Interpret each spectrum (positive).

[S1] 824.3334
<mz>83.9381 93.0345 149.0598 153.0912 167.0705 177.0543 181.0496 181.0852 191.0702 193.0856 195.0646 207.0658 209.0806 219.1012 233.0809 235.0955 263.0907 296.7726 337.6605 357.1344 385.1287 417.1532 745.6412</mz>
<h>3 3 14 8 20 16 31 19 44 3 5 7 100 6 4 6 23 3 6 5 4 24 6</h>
<annotation>"" "" "C9H9O2+" "C9H13O2+" "C9H11O3+" "C10H9O3+" "C9H9O4+" "C10H13O3+" "C11H11O3+" "" "C10H11O4+" "C11H11O4+" "C11H13O4+" "C13H15O3+" "C13H13O4+" "C13H15O4+" "C14H15O5+" "" "" "C20H21O6+" "C21H21O7+" "C22H25O8+" ""</annotation>
Result: Likely formula C39H50O18 ([M+NH4]+, ion C39H54NO18+). Class: Lignan glycosides. Confidence 0.98. tR 5.1 min.
Chance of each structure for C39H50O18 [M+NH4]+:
- COc1cc(C2OCC3C(c4cc(OC)c(OC(CO)C(O)c5cc(OC)c(OC6OC(CO)C(O)C(O)C6O)c(OC)c5)c(OC)c4)OCC23)cc(OC)c1O: 0.09
- COc1cc(C(O)C(CO)Oc2c(OC)cc(C3OCC4C(c5cc(OC)c(OC6OC(CO)C(O)C(O)C6O)c(OC)c5)OCC34)cc2OC)cc(OC)c1O: 0.07
- none of these: 0.84

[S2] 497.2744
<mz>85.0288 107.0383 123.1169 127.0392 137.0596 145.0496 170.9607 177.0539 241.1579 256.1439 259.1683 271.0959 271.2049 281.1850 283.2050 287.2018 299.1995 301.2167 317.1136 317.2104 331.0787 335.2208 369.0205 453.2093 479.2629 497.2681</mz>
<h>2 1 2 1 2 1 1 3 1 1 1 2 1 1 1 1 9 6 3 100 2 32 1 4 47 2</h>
<annotation>"" "" "" "" "" "" "" "" "" "" "" "" "" "" "" "" "C20H27O2+" "C20H29O2+" "" "C20H29O3+" "" "C20H31O4+" "" "" "C26H39O8+ (H2O lost)" ""</annotation>
Result: Composition C26H41O9+; not identified further. Confidence 0.96. tR 4.7 min.

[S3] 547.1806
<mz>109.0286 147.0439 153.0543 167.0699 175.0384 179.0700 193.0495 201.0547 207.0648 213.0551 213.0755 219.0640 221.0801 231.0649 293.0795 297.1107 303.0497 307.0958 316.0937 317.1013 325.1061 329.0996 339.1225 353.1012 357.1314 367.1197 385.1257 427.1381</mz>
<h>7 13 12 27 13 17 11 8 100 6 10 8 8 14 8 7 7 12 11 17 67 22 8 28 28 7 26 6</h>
<annotation>"C6H5O2+" "C9H7O2+" "C8H9O3+" "C9H11O3+" "C10H7O3+" "C10H11O3+" "C10H9O4+" "C12H9O3+" "C11H11O4+" "C13H9O3+" "C10H13O5+" "" "C12H13O4+" "C13H11O4+" "" "" "C15H11O7+" "C19H15O4+" "C17H16O6+•" "C17H17O6+" "C19H17O5+" "" "C20H19O5+" "C20H17O6+" "" "C21H19O6+" "" "C23H23O8+"</annotation>
Result: Composition C27H31O12+; not identified further. Confidence 0.92. tR 4.9 min.

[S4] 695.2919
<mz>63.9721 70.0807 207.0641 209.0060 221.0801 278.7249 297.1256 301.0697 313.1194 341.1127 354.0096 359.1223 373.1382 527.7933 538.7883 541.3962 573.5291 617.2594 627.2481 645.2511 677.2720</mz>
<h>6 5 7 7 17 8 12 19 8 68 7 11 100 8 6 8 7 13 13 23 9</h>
<annotation>"" "" "" "" "" "" "C20H15N3+•" "" "C17H17N2O4+" "C18H17N2O5+" "C13H8NO11+" "" "C19H21N2O6+" "" "" "" "" "C33H37N4O8+ (C2H6O3 lost)" "C34H35N4O8+ (CH8O3 lost)" "" ""</annotation>
Result: Likely formula C35H42N4O11 ([M+H]+, ion C35H43N4O11+). Class: Tetrapyrroles and derivatives. Confidence 0.94. tR 5.0 min.
Chance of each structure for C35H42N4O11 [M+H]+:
- COC(=O)C1C(=O)c2c([nH]c(Cc3[nH]c(C(=O)O)c(C)c3CCO)c2C)C1c1[nH]c(CC2NC(=O)C(C(O)CO)=C2C)c(C)c1CCC(=O)O (in silico): 0.07
- COC(=O)C1(O)C(=O)c2c([nH]c(Cc3[nH]c(C=O)c(C)c3CCO)c2C)C1c1[nH]c(CC2NC(=O)C(C(O)CO)=C2C)c(C)c1CCC(=O)O (in silico): 0.04
- none of these: 0.89

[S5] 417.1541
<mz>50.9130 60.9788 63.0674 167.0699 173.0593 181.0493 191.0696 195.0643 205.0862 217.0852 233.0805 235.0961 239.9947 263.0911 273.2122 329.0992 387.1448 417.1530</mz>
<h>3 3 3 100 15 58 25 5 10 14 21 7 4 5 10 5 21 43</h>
<annotation>"" "" "" "C9H11O3+" "C11H9O2+" "C9H9O4+" "C11H11O3+" "C10H11O4+" "C12H13O3+" "C13H13O3+" "C13H13O4+" "C13H15O4+" "" "C14H15O5+" "" "" "C21H23O7+ (CH2O lost)" "precursor"</annotation>
Result: Composition C22H25O8+; not identified further. Confidence 1.00. tR 5.0 min.

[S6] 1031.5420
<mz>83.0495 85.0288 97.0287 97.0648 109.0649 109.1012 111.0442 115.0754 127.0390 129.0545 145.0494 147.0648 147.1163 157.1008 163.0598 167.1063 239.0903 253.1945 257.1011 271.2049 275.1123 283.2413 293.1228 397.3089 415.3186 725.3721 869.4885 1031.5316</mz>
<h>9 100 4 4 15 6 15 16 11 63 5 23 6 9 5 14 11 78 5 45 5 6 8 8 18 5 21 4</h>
<annotation>"C5H7O+" "C4H5O2+" "C5H5O2+" "C6H9O+" "C7H9O+" "C8H13+" "C6H7O2+" "C6H11O2+" "C6H7O3+" "C6H9O3+" "C6H9O4+" "C6H11O4+" "C11H15+" "C12H13+" "C6H11O5+" "C10H15O2+" "" "C19H25+" "C12H17O6+" "C19H27O+" "C12H19O7+" "C21H31+" "C12H21O8+" "C27H41O2+" "" "C37H57O14+" "C45H73O16+" "precursor"</annotation>
Result: Composition C51H83O21+; not identified further. Class: Steroids and steroid derivatives. Confidence 1.00. tR 5.0 min.
Chance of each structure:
- Protodioscin, CC(CCC1(O)OC2CC3C4CC=C5CC(OC6OC(CO)C(OC7OC(C)C(O)C(O)C7O)C(O)C6OC6OC(C)C(O)C(O)C6O)CCC5(C)C4CCC3(C)C2C1C)COC1OC(CO)C(O)C(O)C1O as [M+H-H2O]+: 0.29
- Pseudoprotodioscin, CC1=C(CCC(C)COC2OC(CO)C(O)C(O)C2O)OC2CC3C4CC=C5CC(OC6OC(CO)C(OC7OC(C)C(O)C(O)C7O)C(O)C6OC6OC(C)C(O)C(O)C6O)CCC5(C)C4CCC3(C)C12 as [M+H]+: 0.06
- CC(CCC1(O)OC2CC3C4CC=C5CC(OC6OC(CO)C(O)C(OC7OC(C)C(O)C(O)C7O)C6OC6OC(C)C(O)C(O)C6O)CCC5(C)C4CCC3(C)C2C1C)COC1OC(CO)C(O)C(O)C1O as [M+H-H2O]+: 0.04
- none of these: 0.61

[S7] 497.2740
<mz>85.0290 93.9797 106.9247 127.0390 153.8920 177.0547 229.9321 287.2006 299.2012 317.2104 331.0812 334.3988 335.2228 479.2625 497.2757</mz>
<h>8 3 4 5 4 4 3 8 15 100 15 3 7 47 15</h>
<annotation>"C4H5O2+" "" "" "C6H7O3+" "" "" "" "C19H27O2+" "C20H27O2+" "C20H29O3+" "" "" "C20H31O4+" "C26H39O8+ (H2O lost)" "precursor"</annotation>
Result: Composition C26H41O9+; not identified further. Confidence 0.96. tR 4.8 min.

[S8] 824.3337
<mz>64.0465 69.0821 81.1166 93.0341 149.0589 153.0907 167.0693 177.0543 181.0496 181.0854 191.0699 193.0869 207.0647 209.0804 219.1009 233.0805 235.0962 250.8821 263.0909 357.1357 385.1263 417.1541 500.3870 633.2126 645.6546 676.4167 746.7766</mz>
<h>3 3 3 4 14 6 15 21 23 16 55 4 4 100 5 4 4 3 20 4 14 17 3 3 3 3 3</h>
<annotation>"" "" "" "C6H5O+" "C9H9O2+" "C9H13O2+" "" "C10H9O3+" "C9H9O4+" "C10H13O3+" "C11H11O3+" "" "" "C11H13O4+" "C13H15O3+" "" "C13H15O4+" "" "C14H15O5+" "" "" "C22H25O8+" "" "" "" "" ""</annotation>
Result: Likely formula C39H50O18 ([M+NH4]+, ion C39H54NO18+). Confidence 0.98. tR 5.0 min.
Chance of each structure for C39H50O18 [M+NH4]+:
- COc1cc(C2OCC3C(c4cc(OC)c(OC(CO)C(O)c5cc(OC)c(OC6OC(CO)C(O)C(O)C6O)c(OC)c5)c(OC)c4)OCC23)cc(OC)c1O: 0.09
- COc1cc(C(O)C(CO)Oc2c(OC)cc(C3OCC4C(c5cc(OC)c(OC6OC(CO)C(O)C(O)C6O)c(OC)c5)OCC34)cc2OC)cc(OC)c1O: 0.07
- none of these: 0.84

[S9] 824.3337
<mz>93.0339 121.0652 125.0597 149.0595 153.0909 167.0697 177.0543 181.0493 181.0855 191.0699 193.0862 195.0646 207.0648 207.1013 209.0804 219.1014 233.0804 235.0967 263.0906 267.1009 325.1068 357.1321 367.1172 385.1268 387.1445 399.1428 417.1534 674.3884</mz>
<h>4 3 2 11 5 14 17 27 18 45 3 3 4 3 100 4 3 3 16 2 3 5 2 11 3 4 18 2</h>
<annotation>"C6H5O+" "" "" "C9H9O2+" "C9H13O2+" "C9H11O3+" "C10H9O3+" "C9H9O4+" "C10H13O3+" "C11H11O3+" "" "" "" "" "C11H13O4+" "C13H15O3+" "" "" "C14H15O5+" "" "" "C20H21O6+" "" "C21H21O7+" "" "C22H23O7+" "C22H25O8+" ""</annotation>
Result: Likely formula C39H50O18 ([M+NH4]+, ion C39H54NO18+). Class: Lignan glycosides. Confidence 0.98. tR 5.0 min.
Chance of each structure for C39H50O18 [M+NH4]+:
- COc1cc(C2OCC3C(c4cc(OC)c(OC(CO)C(O)c5cc(OC)c(OC6OC(CO)C(O)C(O)C6O)c(OC)c5)c(OC)c4)OCC23)cc(OC)c1O: 0.09
- COc1cc(C(O)C(CO)Oc2c(OC)cc(C3OCC4C(c5cc(OC)c(OC6OC(CO)C(O)C(O)C6O)c(OC)c5)OCC34)cc2OC)cc(OC)c1O: 0.07
- none of these: 0.84

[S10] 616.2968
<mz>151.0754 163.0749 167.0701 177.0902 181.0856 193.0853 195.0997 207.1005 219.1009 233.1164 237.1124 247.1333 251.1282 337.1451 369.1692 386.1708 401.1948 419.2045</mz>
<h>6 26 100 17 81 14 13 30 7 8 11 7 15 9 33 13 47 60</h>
<annotation>"C9H11O2+" "C10H11O2+" "C9H11O3+" "" "C10H13O3+" "C11H13O3+" "" "" "C13H15O3+" "C14H17O3+" "C13H17O4+" "C15H19O3+" "C14H19O4+" "C21H21O4+" "" "" "" ""</annotation>
Result: Likely formula C29H42O13 ([M+NH4]+, ion C29H46NO13+). Confidence 1.00. tR 4.7 min.

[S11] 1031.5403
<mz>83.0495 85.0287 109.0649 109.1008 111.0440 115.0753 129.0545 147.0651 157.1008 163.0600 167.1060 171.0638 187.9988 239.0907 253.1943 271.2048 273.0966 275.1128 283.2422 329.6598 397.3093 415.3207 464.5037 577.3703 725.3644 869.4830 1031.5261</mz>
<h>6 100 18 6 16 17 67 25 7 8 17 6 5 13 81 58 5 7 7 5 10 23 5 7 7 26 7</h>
<annotation>"C5H7O+" "C4H5O2+" "C7H9O+" "C8H13+" "C6H7O2+" "C6H11O2+" "C6H9O3+" "C6H11O4+" "C12H13+" "C6H11O5+" "C10H15O2+" "" "" "C12H15O5+" "C19H25+" "C19H27O+" "C12H17O7+" "C12H19O7+" "C21H31+" "" "C27H41O2+" "C27H43O3+" "" "" "" "" ""</annotation>
Result: Composition C51H83O21+; not identified further. Class: Steroids and steroid derivatives. Confidence 1.00. tR 5.1 min.

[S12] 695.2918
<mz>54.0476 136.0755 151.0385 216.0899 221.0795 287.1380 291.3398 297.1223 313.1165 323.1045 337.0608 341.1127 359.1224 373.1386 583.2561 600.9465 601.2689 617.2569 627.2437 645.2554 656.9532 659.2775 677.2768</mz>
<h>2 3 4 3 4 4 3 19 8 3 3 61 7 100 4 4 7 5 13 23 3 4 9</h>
<annotation>"" "" "" "" "" "" "" "C17H17N2O3+" "" "" "" "C18H17N2O5+" "C18H19N2O6+" "C19H21N2O6+" "" "" "C33H37N4O7+ (C2H6O4 lost)" "" "C34H35N4O8+ (CH8O3 lost)" "C34H37N4O9+ (CH6O2 lost)" "" "" ""</annotation>
Result: Likely formula C35H42N4O11 ([M+H]+, ion C35H43N4O11+). Class: Tetrapyrroles and derivatives. Confidence 0.96. tR 5.0 min.
Chance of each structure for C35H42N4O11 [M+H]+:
- COC(=O)C1C(=O)c2c([nH]c(Cc3[nH]c(C(=O)O)c(C)c3CCO)c2C)C1c1[nH]c(CC2NC(=O)C(C(O)CO)=C2C)c(C)c1CCC(=O)O (in silico): 0.07
- COC(=O)C1(O)C(=O)c2c([nH]c(Cc3[nH]c(C=O)c(C)c3CCO)c2C)C1c1[nH]c(CC2NC(=O)C(C(O)CO)=C2C)c(C)c1CCC(=O)O (in silico): 0.04
- none of these: 0.89

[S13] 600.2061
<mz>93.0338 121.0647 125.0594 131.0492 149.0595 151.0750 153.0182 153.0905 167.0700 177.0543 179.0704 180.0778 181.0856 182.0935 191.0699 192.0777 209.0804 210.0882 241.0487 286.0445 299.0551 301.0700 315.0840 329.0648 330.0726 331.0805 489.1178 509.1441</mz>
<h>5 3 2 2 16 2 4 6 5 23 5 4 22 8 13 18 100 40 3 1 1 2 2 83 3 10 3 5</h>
<annotation>"C6H5O+" "" "" "" "C9H9O2+" "" "" "C9H13O2+" "C9H11O3+" "C10H9O3+" "C10H11O3+" "" "C10H13O3+" "" "C11H11O3+" "C11H12O3+•" "C11H13O4+" "C11H14O4+•" "" "" "" "" "" "C17H13O7+" "" "C17H15O7+" "" "C27H25O10+ (C3H9NO2 lost)"</annotation>
Result: Likely formula C30H30O12 ([M+NH4]+, ion C30H34NO12+). Confidence 0.92. tR 5.0 min.
Chance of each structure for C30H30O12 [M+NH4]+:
- COc1cc(C(OC)C(COC(C)=O)Oc2c(OC)cc(-c3cc(=O)c4c(O)cc(O)cc4o3)cc2OC)ccc1O: 0.11
- none of these: 0.89

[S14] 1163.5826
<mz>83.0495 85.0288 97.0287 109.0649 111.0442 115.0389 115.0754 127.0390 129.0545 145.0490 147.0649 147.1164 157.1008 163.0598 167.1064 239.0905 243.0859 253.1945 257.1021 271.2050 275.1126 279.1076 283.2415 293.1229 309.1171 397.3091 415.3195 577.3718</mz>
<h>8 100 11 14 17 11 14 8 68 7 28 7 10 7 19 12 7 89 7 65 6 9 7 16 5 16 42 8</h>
<annotation>"C5H7O+" "C4H5O2+" "C5H5O2+" "C7H9O+" "C6H7O2+" "C5H7O3+" "C6H11O2+" "C6H7O3+" "C6H9O3+" "C6H9O4+" "C6H11O4+" "C11H15+" "C12H13+" "C6H11O5+" "C10H15O2+" "C12H15O5+" "C11H15O6+" "C19H25+" "C12H17O6+" "C19H27O+" "C12H19O7+" "C11H19O8+" "C21H31+" "C12H21O8+" "C12H21O9+" "C27H41O2+" "C27H43O3+" ""</annotation>
Result: Composition C56H91O25+; not identified further. Class: Steroids and steroid derivatives. Confidence 0.99. tR 5.1 min.

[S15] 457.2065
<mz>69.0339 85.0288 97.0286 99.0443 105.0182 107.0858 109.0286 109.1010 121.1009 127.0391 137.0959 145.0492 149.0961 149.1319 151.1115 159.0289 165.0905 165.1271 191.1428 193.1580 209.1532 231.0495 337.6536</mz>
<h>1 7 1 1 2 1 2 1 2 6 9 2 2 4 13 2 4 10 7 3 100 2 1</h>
<annotation>"" "C4H5O2+" "" "" "" "" "" "" "" "C6H7O3+" "C9H13O+" "" "" "" "C10H15O+" "" "" "C11H17O+" "C13H19O+" "" "C13H21O2+" "" ""</annotation>
Result: Composition C22H33O10+; not identified further. Confidence 0.97. tR 5.0 min.

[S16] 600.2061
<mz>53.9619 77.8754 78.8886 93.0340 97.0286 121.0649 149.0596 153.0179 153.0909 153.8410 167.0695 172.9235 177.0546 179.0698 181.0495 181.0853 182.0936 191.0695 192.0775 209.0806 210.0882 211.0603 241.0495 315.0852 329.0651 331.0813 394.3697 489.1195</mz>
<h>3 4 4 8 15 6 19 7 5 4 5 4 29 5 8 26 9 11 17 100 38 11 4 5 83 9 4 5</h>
<annotation>"" "" "" "C6H5O+" "C5H5O2+" "C8H9O+" "C9H9O2+" "C7H5O4+" "C9H13O2+" "" "C9H11O3+" "" "C10H9O3+" "C10H11O3+" "C9H9O4+" "C10H13O3+" "" "C11H11O3+" "C11H12O3+•" "C11H13O4+" "C11H14O4+•" "C10H11O5+" "C14H9O4+" "C17H15O6+" "C17H13O7+" "C17H15O7+" "" "C27H21O9+"</annotation>
Result: Likely formula C30H30O12 ([M+NH4]+, ion C30H34NO12+). Confidence 0.91. tR 5.1 min.
Chance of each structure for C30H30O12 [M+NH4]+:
- COc1cc(C(OC)C(COC(C)=O)Oc2c(OC)cc(-c3cc(=O)c4c(O)cc(O)cc4o3)cc2OC)ccc1O: 0.11
- none of these: 0.89

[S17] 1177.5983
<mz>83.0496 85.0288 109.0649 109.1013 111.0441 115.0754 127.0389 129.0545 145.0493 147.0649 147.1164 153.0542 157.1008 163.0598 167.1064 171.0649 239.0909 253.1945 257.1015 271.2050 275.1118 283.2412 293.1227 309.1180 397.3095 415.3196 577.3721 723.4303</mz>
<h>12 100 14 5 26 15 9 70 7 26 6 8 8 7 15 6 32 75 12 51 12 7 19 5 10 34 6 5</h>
<annotation>"C5H7O+" "C4H5O2+" "C7H9O+" "C8H13+" "C6H7O2+" "C6H11O2+" "C6H7O3+" "C6H9O3+" "C6H9O4+" "C6H11O4+" "C11H15+" "C8H9O3+" "C12H13+" "C6H11O5+" "C10H15O2+" "C8H11O4+" "C12H15O5+" "C19H25+" "C12H17O6+" "C19H27O+" "C12H19O7+" "C21H31+" "C12H21O8+" "C12H21O9+" "C27H41O2+" "C27H43O3+" "" "C39H63O12+"</annotation>
Result: Composition C57H93O25+; not identified further. Class: Steroids and steroid derivatives. Confidence 1.00. tR 5.0 min.

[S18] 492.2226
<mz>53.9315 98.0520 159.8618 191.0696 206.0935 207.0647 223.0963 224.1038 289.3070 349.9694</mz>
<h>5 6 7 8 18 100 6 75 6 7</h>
<annotation>"" "" "" "C11H11O3+" "C12H14O3+•" "C11H11O4+" "C12H15O4+" "C12H16O4+•" "" ""</annotation>
Result: Likely formula C25H30O9 ([M+NH4]+, ion C25H34NO9+). Confidence 0.93. tR 4.8 min.
Chance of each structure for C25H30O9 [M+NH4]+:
- COc1cc(C(OC(C)=O)C(C)Oc2c(OC)cc(C=CC=O)cc2OC)cc(OC)c1OC (in silico): 0.19
- none of these: 0.81

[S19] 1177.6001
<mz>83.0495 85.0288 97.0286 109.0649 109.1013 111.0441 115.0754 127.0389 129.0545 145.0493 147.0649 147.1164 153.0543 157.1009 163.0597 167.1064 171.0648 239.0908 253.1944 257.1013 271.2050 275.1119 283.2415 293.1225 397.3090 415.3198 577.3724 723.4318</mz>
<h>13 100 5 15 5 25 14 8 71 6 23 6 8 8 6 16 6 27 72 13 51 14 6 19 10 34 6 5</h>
<annotation>"C5H7O+" "C4H5O2+" "C5H5O2+" "C7H9O+" "C8H13+" "C6H7O2+" "C6H11O2+" "C6H7O3+" "C6H9O3+" "C6H9O4+" "C6H11O4+" "C11H15+" "C8H9O3+" "C12H13+" "C6H11O5+" "C10H15O2+" "C8H11O4+" "C12H15O5+" "C19H25+" "C12H17O6+" "C19H27O+" "C12H19O7+" "C21H31+" "C12H21O8+" "C27H41O2+" "C27H43O3+" "" "C39H63O12+"</annotation>
Result: Composition C57H93O25+; not identified further. Class: Steroids and steroid derivatives. Confidence 1.00. tR 5.0 min.

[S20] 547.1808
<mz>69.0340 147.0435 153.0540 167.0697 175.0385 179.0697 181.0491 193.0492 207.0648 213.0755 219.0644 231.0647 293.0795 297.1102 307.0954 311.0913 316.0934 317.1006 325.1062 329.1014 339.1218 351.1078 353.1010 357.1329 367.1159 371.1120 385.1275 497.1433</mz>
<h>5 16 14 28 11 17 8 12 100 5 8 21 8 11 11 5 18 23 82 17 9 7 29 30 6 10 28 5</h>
<annotation>"C4H5O+" "C9H7O2+" "C8H9O3+" "C9H11O3+" "C10H7O3+" "C10H11O3+" "C9H9O4+" "C10H9O4+" "C11H11O4+" "C10H13O5+" "C12H11O4+" "C13H11O4+" "" "" "C19H15O4+" "C18H15O5+" "C17H16O6+•" "C17H17O6+" "C19H17O5+" "C18H17O6+" "C20H19O5+" "C17H19O8+" "C20H17O6+" "C20H21O6+" "" "C20H19O7+" "C21H21O7+" "C26H25O10+ (CH6O2 lost)"</annotation>
Result: Composition C27H31O12+; not identified further. Confidence 0.92. tR 4.9 min.

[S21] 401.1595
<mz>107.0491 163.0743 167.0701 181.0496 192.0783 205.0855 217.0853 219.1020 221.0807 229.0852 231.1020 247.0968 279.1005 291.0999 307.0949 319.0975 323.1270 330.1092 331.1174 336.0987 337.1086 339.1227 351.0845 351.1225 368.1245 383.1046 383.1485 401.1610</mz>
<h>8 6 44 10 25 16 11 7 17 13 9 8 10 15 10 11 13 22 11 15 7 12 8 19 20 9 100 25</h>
<annotation>"C7H7O+" "" "C9H11O3+" "C9H9O4+" "C11H12O3+•" "C12H13O3+" "C13H13O3+" "C13H15O3+" "C12H13O4+" "C14H13O3+" "C14H15O3+" "C14H15O4+" "C18H15O3+" "" "" "C20H15O4+ (C2H10O3 lost)" "C20H19O4+ (C2H6O3 lost)" "C18H18O6+•" "C18H19O6+ (C4H6O lost)" "C20H16O5+•" "C20H17O5+ (C2H8O2 lost)" "C20H19O5+ (C2H6O2 lost)" "" "C21H19O5+ (CH6O2 lost)" "C21H20O6+•" "" "C22H23O6+ (H2O lost)" "precursor"</annotation>
Result: Composition C22H25O7+; not identified further. Confidence 1.00. tR 4.7 min.
Chance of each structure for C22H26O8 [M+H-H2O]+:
- syringaresinol, COc1cc(C2OCC3C(c4cc(OC)c(O)c(OC)c4)OCC23)cc(OC)c1O: 0.30
- none of these: 0.70

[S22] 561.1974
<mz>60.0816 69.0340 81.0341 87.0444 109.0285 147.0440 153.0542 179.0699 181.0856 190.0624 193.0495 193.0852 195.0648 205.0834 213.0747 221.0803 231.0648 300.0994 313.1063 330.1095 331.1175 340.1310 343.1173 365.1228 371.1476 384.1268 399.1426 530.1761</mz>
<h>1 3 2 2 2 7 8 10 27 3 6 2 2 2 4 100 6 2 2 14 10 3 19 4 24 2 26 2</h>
<annotation>"" "" "" "" "" "C9H7O2+" "C8H9O3+" "C10H11O3+" "C10H13O3+" "" "C10H9O4+" "" "" "" "" "C12H13O4+" "C13H11O4+" "" "" "C18H18O6+•" "C18H19O6+" "" "C19H19O6+" "" "C21H23O6+" "" "C22H23O7+" ""</annotation>
Result: Formula only (level 4): ion C28H33O12+; adduct uncertain. tR 4.9 min.

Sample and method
Sample origin: Phoenix dactylifera
Acquired on: Orbitrap Fusion
Material: stem
Setting: botanical garden, adult live plants
Dataset: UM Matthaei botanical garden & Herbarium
